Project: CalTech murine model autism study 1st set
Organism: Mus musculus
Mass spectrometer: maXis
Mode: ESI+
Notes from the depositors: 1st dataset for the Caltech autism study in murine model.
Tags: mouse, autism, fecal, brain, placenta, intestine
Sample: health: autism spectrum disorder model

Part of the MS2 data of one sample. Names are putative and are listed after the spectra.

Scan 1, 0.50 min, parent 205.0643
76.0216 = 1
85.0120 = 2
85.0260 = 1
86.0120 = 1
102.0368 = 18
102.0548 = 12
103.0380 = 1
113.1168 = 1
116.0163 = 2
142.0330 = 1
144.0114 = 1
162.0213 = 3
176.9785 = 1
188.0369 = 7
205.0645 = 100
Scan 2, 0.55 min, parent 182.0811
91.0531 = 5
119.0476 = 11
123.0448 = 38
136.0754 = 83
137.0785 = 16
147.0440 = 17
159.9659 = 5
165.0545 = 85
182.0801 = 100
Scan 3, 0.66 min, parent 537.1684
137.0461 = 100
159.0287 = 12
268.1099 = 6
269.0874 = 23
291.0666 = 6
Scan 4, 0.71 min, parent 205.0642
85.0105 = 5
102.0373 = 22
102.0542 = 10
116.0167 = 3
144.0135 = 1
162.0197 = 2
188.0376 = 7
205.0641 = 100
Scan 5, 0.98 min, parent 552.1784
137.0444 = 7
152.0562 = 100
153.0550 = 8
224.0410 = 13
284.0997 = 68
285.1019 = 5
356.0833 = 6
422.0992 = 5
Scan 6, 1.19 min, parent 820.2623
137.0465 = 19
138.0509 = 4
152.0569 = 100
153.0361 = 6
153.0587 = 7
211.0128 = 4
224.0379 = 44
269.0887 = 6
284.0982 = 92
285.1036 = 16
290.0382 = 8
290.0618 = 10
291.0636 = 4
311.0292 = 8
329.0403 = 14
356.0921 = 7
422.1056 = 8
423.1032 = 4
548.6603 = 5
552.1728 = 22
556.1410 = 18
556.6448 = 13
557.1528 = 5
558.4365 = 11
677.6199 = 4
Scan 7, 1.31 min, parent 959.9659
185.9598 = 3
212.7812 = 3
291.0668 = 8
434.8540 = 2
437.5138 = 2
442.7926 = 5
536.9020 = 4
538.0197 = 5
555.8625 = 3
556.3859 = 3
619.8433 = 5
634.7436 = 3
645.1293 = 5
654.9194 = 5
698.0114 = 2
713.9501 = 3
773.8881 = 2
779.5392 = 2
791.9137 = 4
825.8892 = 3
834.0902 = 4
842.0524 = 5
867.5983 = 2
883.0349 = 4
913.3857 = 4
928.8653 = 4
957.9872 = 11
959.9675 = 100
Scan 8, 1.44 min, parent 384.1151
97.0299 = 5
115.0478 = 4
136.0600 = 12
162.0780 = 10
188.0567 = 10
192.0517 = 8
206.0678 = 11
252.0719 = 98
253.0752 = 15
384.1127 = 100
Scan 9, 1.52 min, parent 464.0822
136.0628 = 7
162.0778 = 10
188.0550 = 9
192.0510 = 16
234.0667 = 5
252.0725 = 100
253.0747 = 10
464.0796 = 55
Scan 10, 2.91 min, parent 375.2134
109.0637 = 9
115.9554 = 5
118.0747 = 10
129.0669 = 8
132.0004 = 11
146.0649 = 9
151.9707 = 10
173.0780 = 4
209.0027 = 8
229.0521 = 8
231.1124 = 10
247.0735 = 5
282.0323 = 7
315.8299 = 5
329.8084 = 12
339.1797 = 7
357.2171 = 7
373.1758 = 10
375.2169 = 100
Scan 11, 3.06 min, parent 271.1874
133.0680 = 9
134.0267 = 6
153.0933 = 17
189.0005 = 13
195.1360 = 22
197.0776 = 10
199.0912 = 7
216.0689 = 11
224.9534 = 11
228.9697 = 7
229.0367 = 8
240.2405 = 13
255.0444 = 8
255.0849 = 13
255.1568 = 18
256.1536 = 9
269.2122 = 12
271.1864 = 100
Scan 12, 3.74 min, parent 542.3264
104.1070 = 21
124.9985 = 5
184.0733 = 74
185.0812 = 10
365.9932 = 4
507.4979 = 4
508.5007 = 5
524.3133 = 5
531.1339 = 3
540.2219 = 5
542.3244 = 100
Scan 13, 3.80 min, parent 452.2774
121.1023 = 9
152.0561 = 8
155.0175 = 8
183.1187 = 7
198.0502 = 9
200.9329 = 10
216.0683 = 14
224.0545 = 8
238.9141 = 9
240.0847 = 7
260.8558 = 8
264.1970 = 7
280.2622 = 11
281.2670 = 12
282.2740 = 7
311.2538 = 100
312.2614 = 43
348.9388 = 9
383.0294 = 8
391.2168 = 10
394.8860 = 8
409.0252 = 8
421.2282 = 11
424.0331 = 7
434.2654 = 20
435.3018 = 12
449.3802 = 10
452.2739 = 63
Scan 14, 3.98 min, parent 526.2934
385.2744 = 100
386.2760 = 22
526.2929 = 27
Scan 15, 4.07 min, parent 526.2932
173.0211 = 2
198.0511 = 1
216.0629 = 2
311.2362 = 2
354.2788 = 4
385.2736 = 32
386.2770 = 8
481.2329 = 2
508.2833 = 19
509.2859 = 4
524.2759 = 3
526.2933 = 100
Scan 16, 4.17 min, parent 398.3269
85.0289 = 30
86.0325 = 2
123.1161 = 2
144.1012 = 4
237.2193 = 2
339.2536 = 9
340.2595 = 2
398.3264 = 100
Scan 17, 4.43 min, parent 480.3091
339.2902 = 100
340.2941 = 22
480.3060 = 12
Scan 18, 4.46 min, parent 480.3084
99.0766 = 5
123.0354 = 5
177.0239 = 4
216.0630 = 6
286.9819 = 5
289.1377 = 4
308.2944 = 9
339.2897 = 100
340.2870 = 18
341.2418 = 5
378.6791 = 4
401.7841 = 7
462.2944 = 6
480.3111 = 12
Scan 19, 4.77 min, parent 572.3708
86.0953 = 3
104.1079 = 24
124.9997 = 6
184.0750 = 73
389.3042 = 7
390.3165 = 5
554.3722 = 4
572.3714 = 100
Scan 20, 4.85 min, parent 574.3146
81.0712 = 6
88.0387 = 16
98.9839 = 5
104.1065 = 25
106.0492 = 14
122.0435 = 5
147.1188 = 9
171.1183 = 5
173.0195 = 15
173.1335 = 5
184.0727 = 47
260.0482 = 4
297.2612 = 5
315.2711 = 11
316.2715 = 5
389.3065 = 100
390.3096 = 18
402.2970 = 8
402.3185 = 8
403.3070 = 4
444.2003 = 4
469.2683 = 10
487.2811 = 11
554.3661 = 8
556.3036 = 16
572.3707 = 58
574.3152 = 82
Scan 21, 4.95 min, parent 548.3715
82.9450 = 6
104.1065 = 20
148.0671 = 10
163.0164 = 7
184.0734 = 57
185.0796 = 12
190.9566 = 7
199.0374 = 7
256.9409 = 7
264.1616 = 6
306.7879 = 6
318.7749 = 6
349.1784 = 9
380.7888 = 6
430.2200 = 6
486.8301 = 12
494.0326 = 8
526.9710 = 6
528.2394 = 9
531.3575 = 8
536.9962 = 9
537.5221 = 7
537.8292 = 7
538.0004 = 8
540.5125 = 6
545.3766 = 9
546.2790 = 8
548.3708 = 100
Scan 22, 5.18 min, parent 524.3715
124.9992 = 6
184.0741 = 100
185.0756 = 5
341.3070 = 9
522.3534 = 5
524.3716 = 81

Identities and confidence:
1 (205.0643): C7H13N2O3S+; most likely C7H12N2O3S as [M+H]+. No structure assigned. Class: Carboxylic acids and derivatives. (p = 0.85).
Chance of each structure for C7H12N2O3S [M+H]+: 2-[(2-methyl-1,3-thiazolidine-4-carbonyl)amino]acetic acid, CC1NC(C(=O)NCC(=O)O)CS1 (0.32) | other (0.68)
2 (182.0811): Putatively Tyrosine (C9H11NO3, [M+H]+): c1(CC(N)C(=O)O)ccc(O)cc1. Compound class: Organic acids and derivatives / Carboxylic acids and derivatives.
3 (537.1684): Ion formula C20H25N8O10+; adduct and structure open. Class: Purine nucleosides. (p = 0.91).
Chance of each structure for C10H12N4O5 [2M+H]+: Inosine, O=c1nc[nH]c2c1ncn2C1OC(CO)C(O)C1O (0.30) | other (0.70)
4 (205.0642): Peaks explained: 102.0542 C4H8NO2+, 102.0373 C4H8NS+. C7H13N2O3S+; most likely C7H12N2O3S as [M+H]+. No structure assigned. Class: Carboxylic acids and derivatives. (p = 0.76).
Chance of each structure for C7H12N2O3S [M+H]+: 2-[(2-methyl-1,3-thiazolidine-4-carbonyl)amino]acetic acid, CC1NC(C(=O)NCC(=O)O)CS1 (0.24) | C=CSCC(N)C(=O)NCC(=O)O (in silico) (0.04) | other (0.72)
5 (552.1784): Unassigned.
6 (820.2623): No annotation.
7 (959.9659): Unassigned.
8 (384.1151): C14H17N5O8, [M+H]+: S-N6-succinyladenosine or an isomer (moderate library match). O=C(O)CC(Nc1ncnc2c1ncn2C1OC(CO)C(O)C1O)C(=O)O. Compound class: Nucleosides, nucleotides, and analogues > Purine nucleosides.
9 (464.0822): [M+H]+, C14H18N5O11P, O=C(O)CC(Nc1ncnc2c1ncn2C1OC(COP(=O)(O)O)C(O)C1O)C(=O)O, 2-[[9-[(2S,3S,4R,5R)-3,4-dihydroxy-5-(phosphonooxymethyl)oxolan-2-yl]purin-6-yl]amino]butanedioic acid [level 2]. (Purine nucleotides)
10 (375.2134): No annotation.
11 (271.1874): No confident match or formula.
12 (542.3264): Lipid: LPC 20:5 (C28H48NO7P, [M+H]+).
13 (452.2774): LPE 16:1, C21H42NO7P, [M+H]+; lysophosphatidylethanolamine by its class-specific fragments.
14 (526.2934): LPE 22:6, C27H44NO7P, [M+H]+; lysophosphatidylethanolamine by its class-specific fragments.
15 (526.2932): Level 3: LPE 22:6 | C27H44NO7P | [M+H]+. Double-bond position and branching are not determined.
16 (398.3269): Lipid: CAR 16:1 (C23H43NO4, [M+H]+).
17 (480.3091): [M+H]+ of LPE 18:1, C23H46NO7P (rule-based lipid annotation).
18 (480.3084): Fragments are those of a lysophosphatidylethanolamine. Mass fits LPE 18:1, C23H46NO7P, as [M+H]+.
19 (572.3708): Lipid LPC 22:4 (C30H54NO7P, [M+H]+); chains and positions are not fixed. (p = 0.96)
20 (574.3146): Fragment formulas: 556.3036 C28H47NO8P+, 389.3065 C25H41O3+, 184.0727 C5H15NO4P+, 173.0195 C3H10O6P+, 104.1065 C5H14NO+, 88.0387 C3H6NO2+. Lipid LPS 22:4 (C28H48NO9P, [M+H]+); chains and positions are not fixed. (p = 0.92)
21 (548.3715): lysophosphatidylcholine; LPC 20:2; C28H54NO7P; [M+H]+.
22 (524.3715): Ion formula C26H55NO7P+; adduct and structure open. Class: Glycerophospholipids.
